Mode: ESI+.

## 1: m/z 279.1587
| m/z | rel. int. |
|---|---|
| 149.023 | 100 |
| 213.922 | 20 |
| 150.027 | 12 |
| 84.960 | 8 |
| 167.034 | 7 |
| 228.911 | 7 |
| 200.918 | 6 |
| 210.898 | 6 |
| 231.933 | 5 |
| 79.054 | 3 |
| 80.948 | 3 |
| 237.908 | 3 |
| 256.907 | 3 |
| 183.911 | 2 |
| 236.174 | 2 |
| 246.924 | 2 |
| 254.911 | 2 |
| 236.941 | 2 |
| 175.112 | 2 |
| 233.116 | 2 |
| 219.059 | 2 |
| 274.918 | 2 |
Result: Likely formula C16H22O4 ([M+H]+, ion C16H23O4+). Elutes at 0.5 min.
Fragment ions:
- 149.023: C8H5O3+
- 167.034: C8H7O4+

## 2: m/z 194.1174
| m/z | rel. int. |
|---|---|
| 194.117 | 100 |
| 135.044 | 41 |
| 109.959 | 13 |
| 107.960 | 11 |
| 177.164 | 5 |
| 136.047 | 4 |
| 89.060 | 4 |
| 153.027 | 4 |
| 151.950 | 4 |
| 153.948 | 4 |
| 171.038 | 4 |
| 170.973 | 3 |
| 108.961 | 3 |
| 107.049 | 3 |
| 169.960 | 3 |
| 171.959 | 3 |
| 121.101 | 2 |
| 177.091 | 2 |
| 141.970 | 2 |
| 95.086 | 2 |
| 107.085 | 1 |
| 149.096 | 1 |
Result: The ion is C11H16NO2+. Elutes at 0.7 min.
Fragment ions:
- 107.049: C7H7O+
- 121.101: C9H13+
- 135.044: C8H7O2+
- 177.091: C11H13O2+
- 194.117: C11H16NO2+ (precursor)

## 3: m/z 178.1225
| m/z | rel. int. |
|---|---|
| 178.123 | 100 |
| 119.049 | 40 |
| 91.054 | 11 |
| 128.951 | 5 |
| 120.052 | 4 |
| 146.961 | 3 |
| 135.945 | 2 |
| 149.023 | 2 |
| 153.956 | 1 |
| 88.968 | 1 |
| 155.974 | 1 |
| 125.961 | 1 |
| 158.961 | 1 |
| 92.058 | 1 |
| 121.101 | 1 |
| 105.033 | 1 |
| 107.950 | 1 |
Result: The ion is C11H16NO+. Elutes at 0.9 min.
Fragment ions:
- 91.054: C7H7+
- 119.049: C8H7O+
- 178.123: C11H16NO+ (precursor)

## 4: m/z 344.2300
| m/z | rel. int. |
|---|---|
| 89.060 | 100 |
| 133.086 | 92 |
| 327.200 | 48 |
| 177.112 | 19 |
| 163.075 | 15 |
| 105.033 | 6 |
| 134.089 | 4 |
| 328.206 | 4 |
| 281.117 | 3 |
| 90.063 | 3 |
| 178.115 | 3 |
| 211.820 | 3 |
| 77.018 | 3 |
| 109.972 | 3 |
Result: heptaethylene glycol, OCCOCCOCCOCCOCCOCCOCCO or a close isomer (C14H30O8, [M+NH4]+). Class: Organooxygen compounds. Elutes at 1.0 min.
Fragment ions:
- 89.060: C4H9O2+
- 105.033: C7H5O+
- 133.086: C6H13O3+
- 163.075: C10H11O2+
- 177.112: C8H17O4+
- 327.200: C14H31O8+
Candidates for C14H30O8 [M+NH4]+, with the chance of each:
- heptaethylene glycol, OCCOCCOCCOCCOCCOCCOCCO, p=47%
- not listed, p=53%

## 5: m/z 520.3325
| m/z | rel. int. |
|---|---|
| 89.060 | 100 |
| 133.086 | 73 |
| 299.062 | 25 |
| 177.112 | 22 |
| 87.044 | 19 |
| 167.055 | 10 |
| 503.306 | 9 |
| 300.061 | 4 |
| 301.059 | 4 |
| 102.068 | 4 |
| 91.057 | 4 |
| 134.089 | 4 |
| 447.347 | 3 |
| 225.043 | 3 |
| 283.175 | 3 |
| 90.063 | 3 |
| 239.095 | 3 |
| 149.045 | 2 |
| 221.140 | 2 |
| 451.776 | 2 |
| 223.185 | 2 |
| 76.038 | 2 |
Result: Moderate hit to undecaethylene glycol, OCCOCCOCCOCCOCCOCCOCCOCCOCCOCCOCCO; C22H46O12 as [M+NH4]+. The formula is firmer than the structure. (Organic oxygen compounds > Organooxygen compounds). Elutes at 1.2 min.
Fragment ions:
- 87.044: C4H7O2+
- 89.060: C4H9O2+
- 133.086: C6H13O3+
- 177.112: C8H17O4+
- 221.140: C10H21O5+
- 503.306: C22H47O12+

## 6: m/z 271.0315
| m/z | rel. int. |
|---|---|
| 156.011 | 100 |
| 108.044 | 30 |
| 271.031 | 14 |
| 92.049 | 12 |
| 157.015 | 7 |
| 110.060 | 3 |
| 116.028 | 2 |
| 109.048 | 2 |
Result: Level 2: sulfamethizole | C9H10N4O2S2 | [M+H]+ | Cc1nnc(NS(=O)(=O)c2ccc(N)cc2)s1. Elutes at 1.2 min.
Fragment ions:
- 92.049: C6H6N+ (*c1ccc(N)cc1)
- 108.044: C6H6NO+
- 110.060: C6H8NO+
- 116.028: C3H6N3S+
- 156.011: C6H6NO2S+ (*S(=O)(=O)c1ccc(N)cc1)
- 271.031: C9H11N4O2S2+ (precursor)

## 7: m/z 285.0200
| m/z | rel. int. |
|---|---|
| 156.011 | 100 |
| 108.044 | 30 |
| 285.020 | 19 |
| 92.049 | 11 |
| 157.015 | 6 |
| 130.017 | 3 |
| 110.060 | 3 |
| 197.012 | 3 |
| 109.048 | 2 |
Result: Putatively Sulfachloropyridazine (C10H9ClN4O2S, [M+H]+): Nc1ccc(S(=O)(=O)Nc2ccc(Cl)nn2)cc1 Could also be Sulfaclozine (Nc1ccc(S(=O)(=O)Nc2cncc(Cl)n2)cc1). Elutes at 1.3 min.
Fragment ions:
- 92.049: C6H6N+
- 108.044: C6H6NO+
- 110.060: C6H8NO+
- 130.017: C4H5ClN3+
- 156.011: C6H6NO2S+
- 285.020: C10H10ClN4O2S+ (precursor)

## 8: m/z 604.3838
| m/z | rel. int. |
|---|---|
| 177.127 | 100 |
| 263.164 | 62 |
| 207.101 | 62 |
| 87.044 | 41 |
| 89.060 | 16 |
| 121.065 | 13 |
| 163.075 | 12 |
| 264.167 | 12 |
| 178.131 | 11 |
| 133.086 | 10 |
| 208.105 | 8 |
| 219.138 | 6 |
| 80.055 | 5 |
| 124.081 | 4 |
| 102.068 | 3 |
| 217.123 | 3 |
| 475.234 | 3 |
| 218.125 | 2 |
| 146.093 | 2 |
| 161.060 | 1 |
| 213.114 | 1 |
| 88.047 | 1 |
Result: Cc1cc(CCC(=O)OCCOCCOCCOC(=O)CCc2cc(C)c(O)c(C(C)(C)C)c2)cc(C(C)(C)C)c1O or a close isomer (C34H50O8, [M+NH4]+). Class: Benzene and substituted derivatives. Elutes at 1.4 min.
Fragment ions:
- 87.044: C4H7O2+
- 121.065: C8H9O+
- 163.075: C10H11O2+
- 177.127: C12H17O+
- 207.101: C12H15O3+
- 219.138: C14H19O2+
- 263.164: C16H23O3+
Candidates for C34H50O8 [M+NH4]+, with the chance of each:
- Cc1cc(CCC(=O)OCCOCCOCCOC(=O)CCc2cc(C)c(O)c(C(C)(C)C)c2)cc(C(C)(C)C)c1O, p=42%
- not listed, p=58%

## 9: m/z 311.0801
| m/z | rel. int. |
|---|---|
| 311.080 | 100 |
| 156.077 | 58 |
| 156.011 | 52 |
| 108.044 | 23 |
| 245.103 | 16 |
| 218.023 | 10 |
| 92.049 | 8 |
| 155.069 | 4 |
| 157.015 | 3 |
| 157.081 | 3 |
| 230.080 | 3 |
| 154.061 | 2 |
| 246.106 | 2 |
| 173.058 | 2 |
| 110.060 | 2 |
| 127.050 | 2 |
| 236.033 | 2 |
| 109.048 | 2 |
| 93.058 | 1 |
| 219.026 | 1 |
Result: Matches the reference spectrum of Sulfadimethoxine. Formula C12H14N4O4S, ion [M+H]+, structure COc1cc(NS(=O)(=O)c2ccc(N)cc2)nc(OC)n1. Alternative with the same formula: Sulfadoxine (COc1ncnc(NS(=O)(=O)c2ccc(N)cc2)c1OC). Elutes at 1.5 min.
Fragment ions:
- 92.049: C6H6N+
- 108.044: C6H6NO+
- 110.060: C6H8NO+
- 127.050: C5H7N2O2+
- 154.061: C6H8N3O2+
- 156.011: C6H6NO2S+
- 156.077: C6H10N3O2+
- 218.023: C6H8N3O4S+
- 245.103: C12H13N4O2+
- 311.080: C12H15N4O4S+ (precursor)

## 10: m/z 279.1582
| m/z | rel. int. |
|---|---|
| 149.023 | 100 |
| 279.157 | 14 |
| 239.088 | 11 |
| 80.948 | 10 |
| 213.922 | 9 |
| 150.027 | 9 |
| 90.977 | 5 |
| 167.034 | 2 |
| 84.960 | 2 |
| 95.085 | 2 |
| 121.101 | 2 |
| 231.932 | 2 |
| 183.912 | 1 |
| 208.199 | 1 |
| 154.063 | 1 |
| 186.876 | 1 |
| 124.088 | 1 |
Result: Likely formula C16H22O4 ([M+H]+, ion C16H23O4+). Class: Benzene and substituted derivatives. Elutes at 1.5 min.
Fragment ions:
- 149.023: C8H5O3+
- 279.157: C16H23O4+ (precursor)
Candidates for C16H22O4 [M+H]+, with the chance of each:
- Dibutyl phthalate, CCCCOC(=O)c1ccccc1C(=O)OCCCC, p=30%
- Diisobutyl phthalate, CC(C)COC(=O)c1ccccc1C(=O)OCC(C)C, p=6%
- not listed, p=64%

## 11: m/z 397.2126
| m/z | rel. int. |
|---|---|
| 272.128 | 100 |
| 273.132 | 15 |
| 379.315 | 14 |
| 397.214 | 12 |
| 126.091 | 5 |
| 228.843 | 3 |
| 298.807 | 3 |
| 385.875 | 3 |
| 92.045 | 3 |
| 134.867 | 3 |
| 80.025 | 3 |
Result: Unknown. Elutes at 1.7 min.

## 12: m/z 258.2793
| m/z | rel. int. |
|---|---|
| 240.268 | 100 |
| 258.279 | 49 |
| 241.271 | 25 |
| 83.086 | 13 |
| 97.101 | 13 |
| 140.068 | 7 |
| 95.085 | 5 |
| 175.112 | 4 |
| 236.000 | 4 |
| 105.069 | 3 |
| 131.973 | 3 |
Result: Likely formula C16H35NO ([M+H]+, ion C16H36NO+). Elutes at 1.7 min.
Fragment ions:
- 83.086: C6H11+
- 95.085: C7H11+
- 97.101: C7H13+
- 240.268: C16H34N+
- 258.279: C16H36NO+ (precursor)
Candidates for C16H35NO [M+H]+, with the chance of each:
- 1-aminohexadecan-2-ol, CCCCCCCCCCCCCCC(O)CN, p=22%
- CCCCCCCCCCCCC(O)CCCN (in silico), p=3%
- not listed, p=75%

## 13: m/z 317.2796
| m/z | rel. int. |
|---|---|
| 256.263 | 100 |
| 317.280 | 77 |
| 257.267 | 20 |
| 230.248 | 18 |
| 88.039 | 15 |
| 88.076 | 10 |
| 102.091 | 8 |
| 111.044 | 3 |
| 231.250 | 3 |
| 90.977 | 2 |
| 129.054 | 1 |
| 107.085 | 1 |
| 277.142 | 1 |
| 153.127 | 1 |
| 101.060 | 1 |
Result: The ion is C17H37N2O3+. Elutes at 1.8 min.
Fragment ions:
- 88.039: C3H6NO2+
- 88.076: C4H10NO+
- 102.091: C5H12NO+
- 230.248: C14H32NO+
- 256.263: C16H34NO+
- 317.280: C17H37N2O3+ (precursor)
Candidates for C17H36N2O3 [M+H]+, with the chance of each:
- CCCCCCCCCCCCN(CCO)CCOC(N)=O (in silico), p=11%
- not listed, p=89%

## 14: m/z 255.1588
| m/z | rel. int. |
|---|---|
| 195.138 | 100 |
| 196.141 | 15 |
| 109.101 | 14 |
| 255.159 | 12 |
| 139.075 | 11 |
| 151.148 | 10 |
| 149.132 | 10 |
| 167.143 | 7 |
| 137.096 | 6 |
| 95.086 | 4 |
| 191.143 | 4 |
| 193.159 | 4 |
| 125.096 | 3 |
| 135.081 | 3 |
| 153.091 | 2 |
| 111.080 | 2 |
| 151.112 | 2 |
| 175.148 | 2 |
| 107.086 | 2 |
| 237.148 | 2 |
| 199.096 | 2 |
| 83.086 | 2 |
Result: The ion is C14H23O4+. Elutes at 1.8 min.
Fragment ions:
- 95.086: C7H11+
- 109.101: C8H13+
- 137.096: C9H13O+
- 139.075: C8H11O2+
- 149.132: C11H17+
- 151.148: C11H19+
- 167.143: C11H19O+
- 195.138: C12H19O2+
- 255.159: C14H23O4+ (precursor)

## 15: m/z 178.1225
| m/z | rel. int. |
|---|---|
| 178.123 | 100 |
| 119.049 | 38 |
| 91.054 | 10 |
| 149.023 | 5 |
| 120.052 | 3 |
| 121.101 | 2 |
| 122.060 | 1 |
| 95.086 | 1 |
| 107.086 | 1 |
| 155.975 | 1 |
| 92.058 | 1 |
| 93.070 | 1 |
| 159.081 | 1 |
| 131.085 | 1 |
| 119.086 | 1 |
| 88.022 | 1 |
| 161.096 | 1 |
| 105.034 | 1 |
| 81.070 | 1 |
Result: The ion is C11H16NO+. Elutes at 1.8 min.
Fragment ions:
- 91.054: C7H7+
- 119.049: C8H7O+
- 121.101: C9H13+
- 178.123: C11H16NO+ (precursor)
Candidates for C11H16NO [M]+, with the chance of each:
- trimethyl(phenacyl)azanium, C[N+](C)(C)CC(=O)c1ccccc1, p=30%
- not listed, p=70%

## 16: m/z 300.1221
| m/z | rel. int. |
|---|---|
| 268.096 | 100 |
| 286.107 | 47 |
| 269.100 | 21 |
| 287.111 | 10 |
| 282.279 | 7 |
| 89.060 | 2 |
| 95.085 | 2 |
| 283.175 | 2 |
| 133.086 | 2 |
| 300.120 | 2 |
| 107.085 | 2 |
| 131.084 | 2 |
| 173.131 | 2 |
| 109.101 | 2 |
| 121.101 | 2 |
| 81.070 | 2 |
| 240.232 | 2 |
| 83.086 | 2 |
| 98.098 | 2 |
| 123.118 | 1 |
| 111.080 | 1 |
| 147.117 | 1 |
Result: Likely formula C17H17NO4 ([M+H]+, ion C17H18NO4+). Elutes at 1.9 min.
Fragment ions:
- 268.096: C16H14NO3+
- 286.107: C16H16NO4+
- 300.120: C17H18NO4+ (precursor)
Candidates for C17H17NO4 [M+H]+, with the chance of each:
- COC(=O)c1cc2cc3c4c(c2oc1=O)CCCN4CCC3 (in silico), p=20%
- not listed, p=80%

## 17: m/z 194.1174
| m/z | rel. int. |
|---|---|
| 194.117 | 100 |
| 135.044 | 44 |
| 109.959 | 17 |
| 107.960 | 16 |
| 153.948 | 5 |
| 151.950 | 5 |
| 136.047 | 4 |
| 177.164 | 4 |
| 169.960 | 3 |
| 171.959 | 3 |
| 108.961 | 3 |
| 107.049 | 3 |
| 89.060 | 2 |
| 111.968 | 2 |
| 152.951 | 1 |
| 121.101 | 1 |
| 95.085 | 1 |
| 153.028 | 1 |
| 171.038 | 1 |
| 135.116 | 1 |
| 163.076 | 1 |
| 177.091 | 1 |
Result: The ion is C11H16NO2+. Elutes at 1.9 min.
Fragment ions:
- 107.049: C7H7O+
- 135.044: C8H7O2+
- 194.117: C11H16NO2+ (precursor)

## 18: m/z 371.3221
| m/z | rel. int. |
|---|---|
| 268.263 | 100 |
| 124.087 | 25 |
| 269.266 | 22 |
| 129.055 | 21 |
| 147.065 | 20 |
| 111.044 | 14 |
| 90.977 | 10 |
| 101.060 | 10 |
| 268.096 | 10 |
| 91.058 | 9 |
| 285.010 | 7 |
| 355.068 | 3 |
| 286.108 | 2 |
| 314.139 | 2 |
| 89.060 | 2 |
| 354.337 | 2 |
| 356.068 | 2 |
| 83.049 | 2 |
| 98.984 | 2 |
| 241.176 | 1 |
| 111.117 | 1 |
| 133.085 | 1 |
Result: Unassigned. Elutes at 2.0 min.

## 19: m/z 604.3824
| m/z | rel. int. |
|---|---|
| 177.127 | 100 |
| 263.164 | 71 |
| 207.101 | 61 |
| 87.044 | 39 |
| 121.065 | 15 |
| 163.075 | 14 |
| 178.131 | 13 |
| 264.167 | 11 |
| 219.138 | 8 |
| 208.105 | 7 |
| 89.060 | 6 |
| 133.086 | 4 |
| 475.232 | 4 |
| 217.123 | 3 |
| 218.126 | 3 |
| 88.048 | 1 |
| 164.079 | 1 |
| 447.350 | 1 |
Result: Cc1cc(CCC(=O)OCCOCCOCCOC(=O)CCc2cc(C)c(O)c(C(C)(C)C)c2)cc(C(C)(C)C)c1O or a close isomer (C34H50O8, [M+NH4]+). Elutes at 2.0 min.
Fragment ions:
- 87.044: C4H7O2+
- 121.065: C8H9O+
- 163.075: C10H11O2+
- 177.127: C12H17O+
- 207.101: C12H15O3+
- 219.138: C14H19O2+
- 263.164: C16H23O3+
Candidates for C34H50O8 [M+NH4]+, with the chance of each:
- Cc1cc(CCC(=O)OCCOCCOCCOC(=O)CCc2cc(C)c(O)c(C(C)(C)C)c2)cc(C(C)(C)C)c1O, p=43%
- not listed, p=57%

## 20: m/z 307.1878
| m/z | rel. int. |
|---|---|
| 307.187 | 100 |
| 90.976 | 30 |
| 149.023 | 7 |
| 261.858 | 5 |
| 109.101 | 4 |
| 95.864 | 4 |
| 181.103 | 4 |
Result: Not annotated. Elutes at 2.1 min.

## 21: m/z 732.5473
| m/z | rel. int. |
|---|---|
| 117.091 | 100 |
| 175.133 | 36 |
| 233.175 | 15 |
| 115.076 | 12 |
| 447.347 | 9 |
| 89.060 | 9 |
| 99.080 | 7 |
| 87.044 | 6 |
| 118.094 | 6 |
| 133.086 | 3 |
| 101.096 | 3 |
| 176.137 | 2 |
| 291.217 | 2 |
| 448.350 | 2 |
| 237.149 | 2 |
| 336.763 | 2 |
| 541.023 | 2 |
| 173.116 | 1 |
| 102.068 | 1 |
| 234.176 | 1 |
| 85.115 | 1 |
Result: PPG (12), CC(O)COC(C)COC(C)COC(C)COC(C)COC(C)COC(C)COC(C)COC(C)COC(C)COC(C)COC(C)CO or a close isomer (C36H74O13, [M+NH4]+). Elutes at 2.1 min.
Fragment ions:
- 87.044: C4H7O2+
- 89.060: C4H9O2+
- 99.080: C6H11O+
- 115.076: C6H11O2+
- 117.091: C6H13O2+
- 175.133: C9H19O3+
- 233.175: C12H25O4+
Candidates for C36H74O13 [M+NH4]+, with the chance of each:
- PPG (12), CC(O)COC(C)COC(C)COC(C)COC(C)COC(C)COC(C)COC(C)COC(C)COC(C)COC(C)COC(C)CO, p=44%
- not listed, p=56%

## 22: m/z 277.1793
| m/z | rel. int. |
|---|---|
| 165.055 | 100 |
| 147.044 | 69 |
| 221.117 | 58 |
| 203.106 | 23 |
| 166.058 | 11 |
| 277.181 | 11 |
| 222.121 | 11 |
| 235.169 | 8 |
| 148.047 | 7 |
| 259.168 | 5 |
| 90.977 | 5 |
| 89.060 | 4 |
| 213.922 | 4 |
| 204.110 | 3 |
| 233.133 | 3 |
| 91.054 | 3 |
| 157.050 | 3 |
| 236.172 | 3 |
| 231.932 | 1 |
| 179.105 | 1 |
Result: The ion is C17H25O3+. Class: Cinnamic acids and derivatives. Elutes at 2.1 min.
Fragment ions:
- 147.044: C9H7O2+
- 165.055: C9H9O3+
- 203.106: C13H15O2+
- 221.117: C13H17O3+
- 235.169: C15H23O2+
- 259.168: C17H23O2+
- 277.181: C17H25O3+ (precursor)

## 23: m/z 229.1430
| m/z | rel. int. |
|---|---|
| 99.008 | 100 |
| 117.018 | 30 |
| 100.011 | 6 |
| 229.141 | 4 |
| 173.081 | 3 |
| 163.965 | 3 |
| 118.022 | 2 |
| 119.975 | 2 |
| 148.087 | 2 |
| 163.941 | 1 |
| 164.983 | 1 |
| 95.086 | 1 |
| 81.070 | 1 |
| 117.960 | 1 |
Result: Likely formula C12H20O4 ([M+H]+, ion C12H21O4+). Class: Fatty Acyls. Elutes at 2.2 min.
Fragment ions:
- 99.008: C4H3O3+
- 117.018: C4H5O4+
- 229.141: C12H21O4+ (precursor)
Candidates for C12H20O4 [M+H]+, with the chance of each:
- bis(2-methylpropyl) (E)-but-2-enedioate, CC(C)COC(=O)C=CC(=O)OCC(C)C, p=30%
- Dibutyl maleate, CCCCOC(=O)C=CC(=O)OCCCC, p=29%
- bis(2-methylpropyl) 2-methylidenepropanedioate, C=C(C(=O)OCC(C)C)C(=O)OCC(C)C, p=5%
- not listed, p=36%

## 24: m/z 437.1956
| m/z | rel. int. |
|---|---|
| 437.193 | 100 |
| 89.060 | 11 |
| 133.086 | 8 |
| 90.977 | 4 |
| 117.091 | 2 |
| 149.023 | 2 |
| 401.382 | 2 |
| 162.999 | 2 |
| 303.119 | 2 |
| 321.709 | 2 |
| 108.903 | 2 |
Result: Unassigned. Elutes at 2.3 min.

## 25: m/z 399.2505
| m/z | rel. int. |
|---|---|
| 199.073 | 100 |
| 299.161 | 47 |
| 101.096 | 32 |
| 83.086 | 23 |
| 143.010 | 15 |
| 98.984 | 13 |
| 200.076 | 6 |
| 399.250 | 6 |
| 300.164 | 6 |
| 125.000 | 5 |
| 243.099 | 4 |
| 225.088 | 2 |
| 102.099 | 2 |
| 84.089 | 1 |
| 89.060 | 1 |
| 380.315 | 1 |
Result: [M+H]+, C18H39O7P, CCCCOCCOP(=O)(OCCOCCCC)OCCOCCCC, Tri(butoxyethyl)phosphate [level 2]. Elutes at 2.3 min.
Fragment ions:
- 83.086: C6H11+
- 98.984: H4O4P+
- 101.096: C6H13O+ (*CCOCCCC)
- 125.000: C2H6O4P+
- 143.010: C2H8O5P+
- 199.073: C6H16O5P+
- 225.088: C8H18O5P+
- 243.099: C8H20O6P+
- 299.161: C12H28O6P+ (*OP(=O)(OCCOCCCC)OCCOCCCC)
- 399.250: C18H40O7P+ (precursor)

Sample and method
Acquired on: Q Exactive
Study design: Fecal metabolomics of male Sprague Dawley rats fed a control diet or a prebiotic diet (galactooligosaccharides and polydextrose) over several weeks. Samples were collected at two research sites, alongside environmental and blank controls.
Run type: blank
Dataset: ONR RatStudy
Repository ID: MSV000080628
